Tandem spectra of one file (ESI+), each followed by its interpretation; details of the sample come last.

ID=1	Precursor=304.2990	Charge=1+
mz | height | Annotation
57.070 | 1 | 
58.066 | 19 | C3H8N+
71.086 | 1 | 
81.070 | 2 | 
91.054 | 55 | C7H7+
92.058 | 4 | 
93.070 | 1 | 
95.086 | 2 | 
119.086 | 1 | 
149.096 | 2 | 
212.238 | 28 | C14H30N+ (loss of C7H8)
213.241 | 5 | 
304.299 | 100 | C21H38N+ precursor
Interpretation: [M]+ of C21H38N: Benzododecinium, CCCCCCCCCCCC[N+](C)(C)Cc1ccccc1, or an isomer much like it. Likely class: Benzene and substituted derivatives. Confidence 0.94. tR 307 s.
Ranked candidates for C21H38N [M]+: Benzododecinium, CCCCCCCCCCCC[N+](C)(C)Cc1ccccc1: 0.94; not listed: 0.06

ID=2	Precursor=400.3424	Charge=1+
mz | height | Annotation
60.081 | 12 | C3H10N+
85.028 | 100 | C4H5O2+
86.032 | 5 | 
144.102 | 2 | 
239.237 | 2 | 
341.269 | 5 | C20H37O4+ (loss of C3H9N)
400.342 | 37 | C23H46NO4+ precursor
Interpretation: The ion is C23H46NO4+. Likely class: Fatty Acyls. Confidence 1.00. tR 316 s.

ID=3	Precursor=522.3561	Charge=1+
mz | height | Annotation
60.081 | 5 | C3H10N+
86.096 | 19 | C5H12N+
104.107 | 90 | C5H14NO+
105.110 | 5 | 
125.000 | 7 | C2H6O4P+
184.073 | 100 | C5H15NO4P+
185.077 | 6 | 
504.345 | 3 | 
522.356 | 9 | C26H53NO7P+ precursor
Interpretation: [M+H]+ of LPC 18:1, C26H52NO7P (rule-based lipid annotation). tR 316 s.

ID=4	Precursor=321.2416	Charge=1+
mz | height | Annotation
55.055 | 24 | C4H7+
57.070 | 40 | C4H9+
67.055 | 53 | C5H7+
69.070 | 48 | C5H9+
71.086 | 27 | C5H11+
79.054 | 36 | C6H7+
81.070 | 100 | C6H9+
83.087 | 28 | C6H11+
85.102 | 31 | C6H13+
91.055 | 40 | C7H7+
93.070 | 61 | C7H9+
95.087 | 83 | C7H11+
105.070 | 47 | C8H9+
107.086 | 47 | C8H11+
109.103 | 38 | 
113.098 | 22 | 
117.071 | 22 | 
119.086 | 39 | C9H11+
121.101 | 42 | C9H13+
123.082 | 31 | 
123.118 | 18 | 
131.086 | 34 | C10H11+
133.103 | 40 | 
135.119 | 28 | 
145.103 | 26 | 
147.119 | 34 | 
149.135 | 21 | 
157.103 | 18 | 
159.118 | 18 | 
161.135 | 28 | 
163.114 | 18 | 
175.115 | 22 | 
285.225 | 24 | 
303.231 | 86 | C20H31O2+ (loss of H2O)
304.241 | 26 | C20H32O2+•
305.250 | 18 | 
Interpretation: Ion C20H33O3+, likely [M+H]+ of C20H32O3; structure open. Confidence 0.81. tR 312 s.

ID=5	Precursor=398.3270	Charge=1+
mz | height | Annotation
60.081 | 12 | C3H10N+
81.070 | 5 | C6H9+
83.086 | 3 | 
85.028 | 100 | C4H5O2+
86.032 | 5 | 
95.085 | 5 | C7H11+
97.101 | 2 | 
107.086 | 2 | 
109.101 | 3 | 
121.101 | 3 | 
135.117 | 4 | 
144.102 | 3 | 
147.117 | 2 | 
149.133 | 2 | 
161.133 | 3 | 
175.148 | 2 | 
215.179 | 2 | 
339.253 | 3 | 
398.327 | 41 | C23H44NO4+ precursor
Interpretation: Fragments are those of a acylcarnitine. Mass fits CAR 16:1, C23H43NO4, as [M+H]+. tR 308 s.

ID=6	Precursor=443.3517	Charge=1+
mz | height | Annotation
81.071 | 2 | 
95.086 | 3 | 
109.101 | 3 | 
123.117 | 4 | C9H15+
149.096 | 100 | C10H13O+
150.100 | 11 | 
165.091 | 11 | C10H13O2+
189.128 | 2 | 
Interpretation: The ion is C29H47O3+. Likely class: Prenol lipids. Confidence 0.99. tR 311 s.

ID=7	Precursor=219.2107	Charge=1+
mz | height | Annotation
55.055 | 7 | C4H7+
57.070 | 10 | C4H9+
67.055 | 21 | C5H7+
69.070 | 15 | C5H9+
71.087 | 2 | 
79.054 | 15 | C6H7+
81.070 | 39 | C6H9+
82.074 | 3 | 
83.086 | 10 | C6H11+
85.102 | 2 | 
91.055 | 2 | 
93.070 | 40 | C7H9+
94.073 | 3 | 
95.086 | 41 | C7H11+
96.090 | 3 | 
97.102 | 6 | C7H13+
105.071 | 2 | 
107.086 | 41 | C8H11+
108.090 | 4 | 
109.101 | 23 | C8H13+
110.106 | 3 | 
119.087 | 2 | 
121.101 | 62 | C9H13+ (loss of C7H14)
122.105 | 8 | 
123.117 | 17 | C9H15+ (loss of C7H12)
135.117 | 64 | C10H15+ (loss of C6H12)
136.120 | 10 | 
137.133 | 14 | C10H17+ (loss of C6H10)
138.138 | 2 | 
149.133 | 53 | C11H17+ (loss of C5H10)
150.136 | 8 | 
151.148 | 4 | C11H19+ (loss of C5H8)
163.148 | 31 | C12H19+ (loss of C4H8)
164.151 | 5 | 
177.164 | 11 | C13H21+ (loss of C3H6)
219.211 | 100 | C16H27+ precursor
Interpretation: The ion is C16H27+. Confidence 1.00. tR 313 s.

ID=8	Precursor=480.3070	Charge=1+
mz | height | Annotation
55.055 | 4 | C4H7+
57.034 | 3 | 
57.070 | 5 | C4H9+
62.060 | 19 | C2H8NO+
67.055 | 7 | C5H7+
69.070 | 14 | C5H9+
71.086 | 4 | 
72.081 | 2 | 
81.070 | 14 | C6H9+
83.086 | 12 | C6H11+
93.070 | 3 | 
95.086 | 14 | C7H11+
97.101 | 8 | C7H13+
104.107 | 4 | 
107.085 | 4 | C8H11+
109.101 | 10 | C8H13+
111.117 | 3 | 
121.101 | 9 | C9H13+
123.117 | 4 | C9H15+
126.022 | 3 | 
135.117 | 6 | C10H15+
149.096 | 98 | C10H13O+
149.132 | 5 | C11H17+
150.100 | 6 | 
155.011 | 6 | C3H8O5P+
165.091 | 15 | C10H13O2+
166.095 | 3 | 
184.074 | 4 | 
189.127 | 3 | 
265.252 | 3 | 
308.293 | 6 | 
339.290 | 100 | C21H39O3+
340.293 | 28 | 
341.295 | 3 | 
371.295 | 10 | 
447.349 | 3 | 
Interpretation: Level 3: LPE 18:1 | C23H46NO7P | [M+H]+. tR 313 s.

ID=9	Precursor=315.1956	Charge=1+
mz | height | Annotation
81.070 | 3 | 
95.086 | 4 | 
107.086 | 3 | C8H11+
109.101 | 3 | 
131.086 | 3 | C10H11+
145.065 | 3 | C10H9O+
147.081 | 5 | C10H11O+
147.117 | 2 | C11H15+
149.096 | 3 | 
171.081 | 3 | C12H11O+
187.112 | 100 | C13H15O+
188.115 | 16 | 
199.112 | 8 | C14H15O+
209.133 | 2 | C16H17+
213.128 | 5 | C15H17O+
227.143 | 7 | C16H19O+ (loss of C4H8O2)
269.190 | 8 | C19H25O+ (loss of CH2O2)
270.193 | 2 | 
315.195 | 57 | C20H27O3+ precursor
Interpretation: Neutral formula C20H26O3 ([M+H]+); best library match 1,4a-dimethyl-9-oxo-7-propan-2-yl-3,4,10,10a-tetrahydro-2H-phenanthrene-1-carboxylic acid, SMILES CC(C)c1ccc2c(c1)C(=O)CC1C(C)(C(=O)O)CCCC21C. (Lipids and lipid-like molecules > Prenol lipids). tR 309 s.

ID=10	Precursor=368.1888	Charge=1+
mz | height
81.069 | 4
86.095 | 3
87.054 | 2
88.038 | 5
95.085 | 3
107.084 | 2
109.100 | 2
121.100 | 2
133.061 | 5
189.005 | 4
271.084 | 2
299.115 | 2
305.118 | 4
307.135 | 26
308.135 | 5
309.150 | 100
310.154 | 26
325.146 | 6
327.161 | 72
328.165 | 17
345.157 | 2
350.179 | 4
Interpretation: No confident match or formula. tR 314 s.

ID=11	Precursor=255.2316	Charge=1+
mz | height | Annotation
55.055 | 36 | C4H7+
57.070 | 93 | C4H9+
67.055 | 26 | C5H7+
69.070 | 90 | C5H9+
71.086 | 78 | C5H11+
79.054 | 13 | C6H7+
81.070 | 65 | C6H9+
83.086 | 100 | C6H11+
85.101 | 45 | C6H13+
93.070 | 36 | C7H9+
95.086 | 62 | C7H11+
97.065 | 37 | C6H9O+
97.101 | 71 | C7H13+
107.086 | 48 | C8H11+
109.101 | 42 | C8H13+
111.081 | 30 | C7H11O+
111.117 | 20 | C8H15+
115.075 | 13 | C6H11O2+
121.101 | 59 | C9H13+
123.117 | 26 | C9H15+
125.096 | 28 | C8H13O+
129.091 | 9 | C7H13O2+
135.117 | 69 | C10H15+
136.121 | 9 | 
137.133 | 16 | C10H17+
139.112 | 30 | C9H15O+
149.133 | 60 | 
150.136 | 9 | 
153.128 | 22 | C10H17O+
163.148 | 37 | 
167.143 | 16 | C11H19O+ (loss of C5H12O)
177.164 | 13 | C13H21+ (loss of C3H10O2)
181.159 | 11 | C12H21O+ (loss of C4H10O)
219.211 | 68 | C16H27+ (loss of 2 H2O)
220.214 | 15 | 
237.221 | 32 | C16H29O+ (loss of H2O)
Interpretation: The ion is C16H31O2+. Likely class: Fatty Acyls. Confidence 1.00. tR 313 s.

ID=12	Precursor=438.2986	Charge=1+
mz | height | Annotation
55.054 | 2 | 
57.070 | 3 | 
58.066 | 2 | 
62.060 | 2 | 
69.070 | 5 | 
71.085 | 2 | 
81.070 | 4 | C6H9+
83.086 | 4 | C6H11+
84.081 | 10 | C5H10N+
87.044 | 4 | 
89.060 | 2 | 
95.085 | 4 | C7H11+
97.101 | 3 | C7H13+
98.984 | 3 | H4O4P+
109.101 | 3 | 
111.117 | 2 | C8H15+
142.027 | 3 | C2H9NO4P+
149.097 | 3 | 
155.011 | 10 | C3H8O5P+
266.284 | 100 | C18H36N+
267.287 | 23 | 
284.294 | 47 | C18H38NO+
285.298 | 11 | 
364.260 | 5 | C18H39NO4P+ (loss of C3H6O2)
420.287 | 21 | C21H43NO5P+ (loss of H2O)
421.291 | 5 | 
438.298 | 25 | C21H45NO6P+ precursor
Interpretation: C21H44NO6P, [M+H]+: LPE O-16:1 or an isomer (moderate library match). (ether lysophosphatidylethanolamine). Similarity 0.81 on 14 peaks. tR 316 s.

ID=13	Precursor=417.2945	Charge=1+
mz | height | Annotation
60.045 | 15 | C2H6NO+
69.070 | 8 | C5H9+
81.070 | 15 | C6H9+
83.086 | 9 | C6H11+
88.040 | 5 | C3H6NO2+
93.071 | 6 | C7H9+
95.086 | 16 | C7H11+
97.101 | 10 | C7H13+
106.050 | 64 | C3H8NO3+
107.086 | 7 | C8H11+
109.101 | 10 | C8H13+
116.034 | 11 | C4H6NO3+
119.087 | 28 | 
120.090 | 16 | 
121.103 | 8 | 
123.117 | 7 | C9H15+
133.103 | 6 | 
135.117 | 9 | C10H15+
137.048 | 8 | 
145.061 | 100 | C5H9N2O3+
146.065 | 9 | 
147.119 | 7 | 
149.096 | 9 | C10H13O+
149.132 | 8 | C11H17+
161.135 | 6 | 
163.071 | 13 | C5H11N2O4+
173.135 | 5 | 
175.151 | 6 | 
237.221 | 23 | C16H29O+
266.247 | 11 | C17H32NO+
284.257 | 12 | C17H34NO2+
312.252 | 28 | C18H34NO3+
313.261 | 6 | 
381.282 | 11 | 
399.291 | 21 | 
399.333 | 14 | 
Interpretation: Ion C21H41N2O6+, likely [M+H]+ of C21H40N2O6; structure open. Likely class: Carboxylic acids and derivatives. Confidence 0.97. tR 308 s.
Ranked candidates for C21H40N2O6 [M+H]+: CCCCCCCCCCCCCC(O)CC(=O)NCC(=O)NC(CO)C(=O)O (in silico): 0.15; CC(C)CCCCCCCCCCC(O)CC(=O)NCC(=O)NC(CO)C(=O)O (in silico): 0.06; not listed: 0.79

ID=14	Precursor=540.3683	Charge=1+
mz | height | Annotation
59.061 | 6 | 
81.070 | 6 | C6H9+
87.044 | 5 | 
95.086 | 6 | C7H11+
104.108 | 5 | 
105.071 | 5 | 
107.086 | 7 | C8H11+
109.101 | 5 | C8H13+
119.086 | 5 | C9H11+
120.081 | 66 | C8H10N+
121.084 | 7 | 
121.103 | 7 | 
133.102 | 5 | C10H13+
135.117 | 9 | C10H15+
147.119 | 6 | 
149.133 | 5 | C11H17+
159.117 | 6 | C12H15+
161.132 | 5 | C12H17+
166.086 | 100 | C9H12NO2+
167.090 | 11 | 
199.148 | 4 | C15H19+
201.164 | 5 | C15H21+
211.148 | 9 | C16H19+
213.167 | 5 | 
215.179 | 9 | C16H23+
225.164 | 5 | C17H21+
227.179 | 5 | C17H23+
229.159 | 6 | C16H21O+
239.179 | 4 | C18H23+
248.128 | 6 | C14H18NO3+
321.257 | 18 | C24H33+
322.260 | 6 | 
339.268 | 25 | C24H35O+
340.272 | 6 | 
504.348 | 33 | C33H46NO3+ (loss of 2 H2O)
505.351 | 15 | 
Interpretation: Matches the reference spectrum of Phe-DCA. Formula C33H49NO5, ion [M+H]+, structure CC(CCC(=O)NC(Cc1ccccc1)C(=O)O)C1CCC2C3CCC4CC(O)CCC4(C)C3CC(O)C12C. Ambiguous: Phe-HDCA (CC(CCC(=O)NC(Cc1ccccc1)C(=O)O)C1CCC2C3CC(O)C4CC(O)CCC4(C)C3CCC12C) fits too. tR 309 s.

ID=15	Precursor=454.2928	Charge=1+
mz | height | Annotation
57.034 | 2 | 
57.070 | 12 | C4H9+
62.060 | 28 | C2H8NO+
67.055 | 3 | 
69.070 | 4 | 
71.086 | 11 | C5H11+
81.070 | 6 | C6H9+
83.086 | 5 | C6H11+
85.101 | 7 | C6H13+
95.086 | 8 | C7H11+
97.101 | 2 | 
109.101 | 6 | C8H13+
123.117 | 3 | 
155.011 | 9 | C3H8O5P+
216.066 | 2 | 
239.241 | 2 | 
282.279 | 18 | C18H36NO+
283.282 | 6 | 
313.223 | 3 | 
313.239 | 5 | C18H33O4+
313.273 | 100 | C19H37O3+
314.276 | 24 | 
315.285 | 2 | 
393.242 | 4 | 
436.284 | 3 | 
Interpretation: LPE 16:0, C21H44NO7P, [M+H]+; lysophosphatidylethanolamine by its class-specific fragments. Branching and the place of the chain on the backbone are not determined. tR 311 s.

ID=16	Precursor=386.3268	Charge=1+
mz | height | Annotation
59.050 | 7 | C3H7O+
60.081 | 12 | C3H10N+
81.070 | 2 | 
84.081 | 2 | 
85.029 | 100 | C4H5O2+
86.032 | 5 | 
95.086 | 3 | 
144.102 | 3 | 
149.096 | 3 | 
159.076 | 5 | 
327.252 | 6 | C19H35O4+ (loss of C3H9N)
386.326 | 41 | C22H44NO4+ precursor
Interpretation: CAR 15:0, C22H43NO4, [M+H]+; acylcarnitine by its class-specific fragments. tR 309 s.

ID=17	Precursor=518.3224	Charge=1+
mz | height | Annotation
86.096 | 16 | C5H12N+
104.107 | 100 | C5H14NO+
105.110 | 6 | 
146.982 | 15 | C2H5NaO4P+
313.273 | 7 | C19H37O3+
459.249 | 31 | C21H41NaO7P+ (loss of C3H9N)
460.252 | 8 | 
518.322 | 9 | C24H50NNaO7P+ precursor
Interpretation: LPC 16:0, C24H50NO7P, [M+Na]+ (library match). Compound class: lysophosphatidylcholine. tR 313 s.

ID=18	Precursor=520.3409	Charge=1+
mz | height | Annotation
60.081 | 5 | C3H10N+
86.096 | 21 | C5H12N+
104.107 | 78 | C5H14NO+
105.110 | 5 | 
125.000 | 6 | C2H6O4P+
184.074 | 100 | C5H15NO4P+
185.077 | 5 | 
502.329 | 4 | 
520.340 | 11 | C26H51NO7P+ precursor
Interpretation: [M+H]+ of LPC 18:2, C26H50NO7P (rule-based lipid annotation). tR 307 s.

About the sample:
Organism or sample type: Mus musculus
Mass spectrometer: Q-Exactive
Preparation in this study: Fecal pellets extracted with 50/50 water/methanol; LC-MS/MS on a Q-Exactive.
Sample: setting: On counter; dose: 8 weeks; cage: 3; medium: high-fat diet; time: collection 17; treatment: room air control; genotype: LDLR knockout; extract: 50/50 water/methanol; material: feces; latitude and longitude as deposited: 32.84 N, 117.26 W
Title: Mouse Fecal Metabolites
Keywords: Mouse, Fecal, Feces
